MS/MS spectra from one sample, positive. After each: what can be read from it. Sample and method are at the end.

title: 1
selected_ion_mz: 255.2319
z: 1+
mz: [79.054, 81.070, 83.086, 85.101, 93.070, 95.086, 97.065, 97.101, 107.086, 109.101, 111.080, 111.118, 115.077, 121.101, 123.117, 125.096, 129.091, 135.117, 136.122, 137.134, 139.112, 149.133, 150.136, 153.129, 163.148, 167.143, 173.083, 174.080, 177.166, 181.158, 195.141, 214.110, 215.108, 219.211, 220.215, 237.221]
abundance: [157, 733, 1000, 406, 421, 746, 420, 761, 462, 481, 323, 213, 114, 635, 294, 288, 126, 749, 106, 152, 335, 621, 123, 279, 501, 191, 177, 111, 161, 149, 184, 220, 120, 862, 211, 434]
assignment: ["C6H7+ (C10H24O2 lost)", "C6H9+ (C10H22O2 lost)", "C6H11+ (C10H20O2 lost)", "C6H13+ (C10H18O2 lost)", "C7H9+ (C9H22O2 lost)", "C7H11+ (C9H20O2 lost)", "C6H9O+ (C10H22O lost)", "C7H13+ (C9H18O2 lost)", "C8H11+ (C8H20O2 lost)", "C8H13+ (C8H18O2 lost)", "C7H11O+ (C9H20O lost)", null, null, null, null, "C8H13O+ (C8H18O lost)", "C7H13O2+ (C9H18 lost)", null, null, null, "C9H15O+ (C7H16O lost)", null, null, null, null, "C11H19O+ (C5H12O lost)", null, null, null, "C12H21O+ (C4H10O lost)", null, null, null, "C16H27+ (2 H2O lost)", null, "C16H29O+ (H2O lost)"]
-> The ion is C16H31O2+. Class: Fatty Acyls. Estimated probability 1.00. Retention time: 563 s.

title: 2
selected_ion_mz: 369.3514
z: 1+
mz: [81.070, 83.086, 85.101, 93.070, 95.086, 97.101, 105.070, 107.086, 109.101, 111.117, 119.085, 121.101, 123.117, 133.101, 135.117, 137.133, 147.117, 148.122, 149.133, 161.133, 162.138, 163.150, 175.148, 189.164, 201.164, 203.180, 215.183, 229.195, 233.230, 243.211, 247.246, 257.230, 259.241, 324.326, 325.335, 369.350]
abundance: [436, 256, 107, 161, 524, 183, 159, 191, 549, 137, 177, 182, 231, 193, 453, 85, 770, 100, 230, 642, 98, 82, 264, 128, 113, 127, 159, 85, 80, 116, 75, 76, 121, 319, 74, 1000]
assignment: ["C6H9+", "C6H11+", "C6H13+", "C7H9+", "C7H11+", "C7H13+", "C8H9+", "C8H11+", "C8H13+", "C8H15+", "C9H11+", null, null, "C10H13+", null, "C10H17+", "C11H15+", null, "C11H17+", "C12H17+", null, null, "C13H19+ (C14H26 lost)", "C14H21+ (C13H24 lost)", "C15H21+ (C12H24 lost)", "C15H23+ (C12H22 lost)", null, "C17H25+ (C10H20 lost)", null, "C18H27+ (C9H18 lost)", null, null, "C19H31+ (C8H14 lost)", null, null, "C27H45+ precursor"]
-> The ion is C27H45+. Class: Steroids and steroid derivatives. Estimated probability 1.00. Retention time: 565 s.

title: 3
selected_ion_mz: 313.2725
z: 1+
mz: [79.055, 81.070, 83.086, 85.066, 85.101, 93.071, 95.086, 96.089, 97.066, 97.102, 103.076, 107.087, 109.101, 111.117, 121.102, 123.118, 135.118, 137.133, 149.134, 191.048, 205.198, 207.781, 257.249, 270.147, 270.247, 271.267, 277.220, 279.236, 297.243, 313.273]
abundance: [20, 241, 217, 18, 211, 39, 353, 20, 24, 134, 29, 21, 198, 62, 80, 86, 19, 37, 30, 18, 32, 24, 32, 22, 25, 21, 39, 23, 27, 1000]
assignment: ["C6H7+", "C6H9+", "C6H11+", "C5H9O+", "C6H13+", "C7H9+", "C7H11+", null, null, null, "C5H11O2+", null, "C8H13+", "C8H15+", null, null, null, "C10H17+ (C9H20O3 lost)", null, null, null, null, null, null, null, null, null, null, "C18H33O3+ (CH4 lost)", "C19H37O3+ precursor"]
-> The ion is C19H37O3+. Possibly formed in the source. Estimated probability 1.00. Retention time: 566 s.

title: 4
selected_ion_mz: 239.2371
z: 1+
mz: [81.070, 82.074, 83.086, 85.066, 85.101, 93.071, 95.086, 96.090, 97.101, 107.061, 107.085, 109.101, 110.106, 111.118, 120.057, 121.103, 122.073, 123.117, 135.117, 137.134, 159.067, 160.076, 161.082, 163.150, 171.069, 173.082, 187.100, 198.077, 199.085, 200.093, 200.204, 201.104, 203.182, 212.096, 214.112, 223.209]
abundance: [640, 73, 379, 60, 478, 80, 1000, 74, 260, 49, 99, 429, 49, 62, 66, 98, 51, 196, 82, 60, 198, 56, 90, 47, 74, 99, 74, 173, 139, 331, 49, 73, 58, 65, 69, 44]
assignment: ["C6H9+ (C10H22O lost)", null, "C6H11+ (C10H20O lost)", "C5H9O+ (C11H22 lost)", "C6H13+ (C10H18O lost)", null, "C7H11+ (C9H20O lost)", null, "C7H13+ (C9H18O lost)", null, "C8H11+ (C8H20O lost)", "C8H13+ (C8H18O lost)", null, null, null, null, null, null, null, null, null, null, null, null, null, null, null, null, null, null, null, null, null, null, null, null]
-> The ion is C16H31O+. Estimated probability 0.91. Retention time: 563 s.

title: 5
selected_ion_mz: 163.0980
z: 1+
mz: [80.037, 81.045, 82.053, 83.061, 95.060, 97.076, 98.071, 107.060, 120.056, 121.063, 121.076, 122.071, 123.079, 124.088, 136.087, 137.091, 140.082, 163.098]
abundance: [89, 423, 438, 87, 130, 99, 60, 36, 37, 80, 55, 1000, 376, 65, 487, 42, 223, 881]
assignment: [null, "C4H5N2+ (C4H6N2 lost)", null, "C4H7N2+ (C4H4N2 lost)", "C5H7N2+ (C3H4N2 lost)", "C5H9N2+ (C3H2N2 lost)", "C4H8N3+ (C4H3N lost)", null, null, null, "C7H9N2+ (CH2N2 lost)", "C6H8N3+ (C2H3N lost)", "C6H9N3+•", null, "C7H10N3+ (HCN lost)", null, null, "C8H11N4+ precursor"]
-> The ion is C8H11N4+. Estimated probability 1.00. Retention time: 562 s.

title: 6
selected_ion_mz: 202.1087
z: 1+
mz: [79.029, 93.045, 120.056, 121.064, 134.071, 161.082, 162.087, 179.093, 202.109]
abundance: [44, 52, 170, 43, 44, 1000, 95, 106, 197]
assignment: ["C4H3N2+ (C6H9N3 lost)", "C5H5N2+ (C5H7N3 lost)", "C6H6N3+ (C4H6N2 lost)", null, "C7H8N3+ (C3H4N2 lost)", "C8H9N4+ (C2H3N lost)", null, null, "C10H12N5+ precursor"]
-> The ion is C10H12N5+. Estimated probability 0.99. Retention time: 562 s.

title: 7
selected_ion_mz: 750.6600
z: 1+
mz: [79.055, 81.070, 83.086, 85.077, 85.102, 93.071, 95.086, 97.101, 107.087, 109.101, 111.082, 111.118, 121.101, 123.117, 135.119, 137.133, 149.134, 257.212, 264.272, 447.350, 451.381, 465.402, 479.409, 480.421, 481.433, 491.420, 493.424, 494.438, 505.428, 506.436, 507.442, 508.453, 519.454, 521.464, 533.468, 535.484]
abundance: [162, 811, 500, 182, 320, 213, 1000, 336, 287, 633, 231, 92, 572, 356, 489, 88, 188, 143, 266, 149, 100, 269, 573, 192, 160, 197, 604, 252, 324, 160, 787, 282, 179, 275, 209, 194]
assignment: ["C6H7+", "C6H9+", "C6H11+", null, "C6H13+", "C7H9+", "C7H11+", "C7H13+", "C8H11+", "C8H13+", null, "C8H15+", null, null, null, "C10H17+", null, "C15H29O3+", null, null, null, null, "C30H55O4+", null, null, null, "C31H57O4+", null, "C32H57O4+", null, "C32H59O4+", null, null, null, null, null]
-> The ion is C46H88NO6+. Class: Glycerolipids. Estimated probability 1.00. Retention time: 565 s.

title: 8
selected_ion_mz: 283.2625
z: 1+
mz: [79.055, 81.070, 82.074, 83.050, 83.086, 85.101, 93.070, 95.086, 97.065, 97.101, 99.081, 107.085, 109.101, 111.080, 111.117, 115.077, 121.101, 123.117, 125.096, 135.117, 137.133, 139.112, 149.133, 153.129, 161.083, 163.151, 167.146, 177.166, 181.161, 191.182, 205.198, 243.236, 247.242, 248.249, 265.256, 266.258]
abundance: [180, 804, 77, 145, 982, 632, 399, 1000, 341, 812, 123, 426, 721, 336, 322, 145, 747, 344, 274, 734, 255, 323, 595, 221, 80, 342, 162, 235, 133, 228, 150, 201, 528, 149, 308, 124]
assignment: ["C6H7+", "C6H9+", null, null, "C6H11+", "C6H13+ (C12H22O2 lost)", "C7H9+ (C11H26O2 lost)", "C7H11+ (C11H24O2 lost)", "C6H9O+ (C12H26O lost)", "C7H13+ (C11H22O2 lost)", "C6H11O+ (C12H24O lost)", "C8H11+ (C10H24O2 lost)", "C8H13+ (C10H22O2 lost)", "C7H11O+ (C11H24O lost)", "C8H15+ (C10H20O2 lost)", null, null, null, "C8H13O+ (C10H22O lost)", null, "C10H17+ (C8H18O2 lost)", "C9H15O+ (C9H20O lost)", "C11H17+ (C7H18O2 lost)", null, null, null, null, null, null, null, null, null, "C18H31+ (2 H2O lost)", null, null, null]
-> Level 3: C18H34O2 | [M+H]+ | FA 18:1 or isomer. The chain is known only by its carbons and double bonds. Class: fatty acid. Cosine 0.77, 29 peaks. Retention time: 565 s.

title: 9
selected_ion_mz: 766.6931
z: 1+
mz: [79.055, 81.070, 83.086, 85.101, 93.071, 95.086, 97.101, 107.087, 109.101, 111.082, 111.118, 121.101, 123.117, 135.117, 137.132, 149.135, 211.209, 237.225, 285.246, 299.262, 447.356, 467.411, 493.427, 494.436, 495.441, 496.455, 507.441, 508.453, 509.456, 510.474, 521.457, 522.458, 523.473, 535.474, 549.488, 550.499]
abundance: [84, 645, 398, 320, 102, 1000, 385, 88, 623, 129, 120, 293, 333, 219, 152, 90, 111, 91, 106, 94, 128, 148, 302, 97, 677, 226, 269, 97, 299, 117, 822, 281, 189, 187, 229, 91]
assignment: ["C6H7+", "C6H9+", "C6H11+", "C6H13+", "C7H9+", "C7H11+", "C7H13+", null, "C8H13+", null, null, null, null, null, "C10H17+", null, null, null, "C20H31N+•", null, null, "C29H55O4+", "C31H57O4+", null, "C31H59O4+", null, "C32H59O4+", null, "C32H61O4+", null, "C33H61O4+", null, "C33H63O4+", "C34H63O4+", "C35H65O4+", null]
-> triacylglycerol; TG 44:1; C47H88O6; [M+NH4]+. Only the total of carbons and double bonds is known. Retention time: 565 s.

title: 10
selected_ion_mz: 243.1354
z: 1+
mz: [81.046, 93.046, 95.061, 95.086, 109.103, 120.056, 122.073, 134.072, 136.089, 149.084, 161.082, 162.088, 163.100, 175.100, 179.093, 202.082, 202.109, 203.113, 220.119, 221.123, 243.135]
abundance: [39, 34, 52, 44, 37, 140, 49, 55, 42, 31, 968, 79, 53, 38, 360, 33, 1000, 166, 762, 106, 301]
assignment: [null, null, "C5H7N2+ (C7H8N4 lost)", "C7H11+ (C5H4N6 lost)", null, "C6H6N3+ (C6H9N3 lost)", null, "C7H8N3+ (C5H7N3 lost)", null, null, "C8H9N4+ (C4H6N2 lost)", null, null, null, null, null, "C10H12N5+ (C2H3N lost)", null, null, null, "C12H15N6+ precursor"]
-> The ion is C12H15N6+. This ion alone may not settle the call. Estimated probability 0.97. Retention time: 562 s.

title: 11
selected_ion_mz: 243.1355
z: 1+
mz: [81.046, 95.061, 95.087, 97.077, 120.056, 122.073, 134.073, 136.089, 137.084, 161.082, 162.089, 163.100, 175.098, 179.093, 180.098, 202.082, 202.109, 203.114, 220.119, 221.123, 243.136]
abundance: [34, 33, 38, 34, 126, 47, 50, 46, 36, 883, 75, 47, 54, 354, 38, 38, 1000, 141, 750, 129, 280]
assignment: [null, null, null, null, "C6H6N3+ (C6H9N3 lost)", null, null, null, null, "C8H9N4+ (C4H6N2 lost)", null, null, "C9H11N4+ (C3H4N2 lost)", null, null, null, "C10H12N5+ (C2H3N lost)", null, null, null, "C12H15N6+ precursor"]
-> The ion is C12H15N6+. This ion alone may not settle the call. Estimated probability 0.97. Retention time: 568 s.

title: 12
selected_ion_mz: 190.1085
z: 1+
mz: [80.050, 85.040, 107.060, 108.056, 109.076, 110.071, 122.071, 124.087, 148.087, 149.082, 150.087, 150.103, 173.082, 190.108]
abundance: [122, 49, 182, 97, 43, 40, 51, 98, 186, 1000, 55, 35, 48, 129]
assignment: ["C5H6N+ (C4H6N4 lost)", null, "C6H7N2+ (C3H5N3 lost)", "C5H6N3+ (C4H6N2 lost)", "C6H9N2+ (C3H3N3 lost)", "C5H8N3+ (C4H4N2 lost)", "C6H8N3+ (C3H4N2 lost)", "C6H10N3+ (C3H2N2 lost)", "C8H10N3+ (CH2N2 lost)", "C7H9N4+ (C2H3N lost)", null, null, "C9H9N4+ (NH3 lost)", "C9H12N5+ precursor"]
-> The ion is C9H12N5+. Estimated probability 0.97. Retention time: 567 s.

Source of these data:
Organisms in the study include: Homo sapiens, Propionibacterium acnes
Mass spectrometer: Q Exactive
Preparation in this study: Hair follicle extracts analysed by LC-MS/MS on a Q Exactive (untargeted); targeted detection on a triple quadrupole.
Sample metadata: material: hair follicle extract
Title: hair follicles propimycin detection
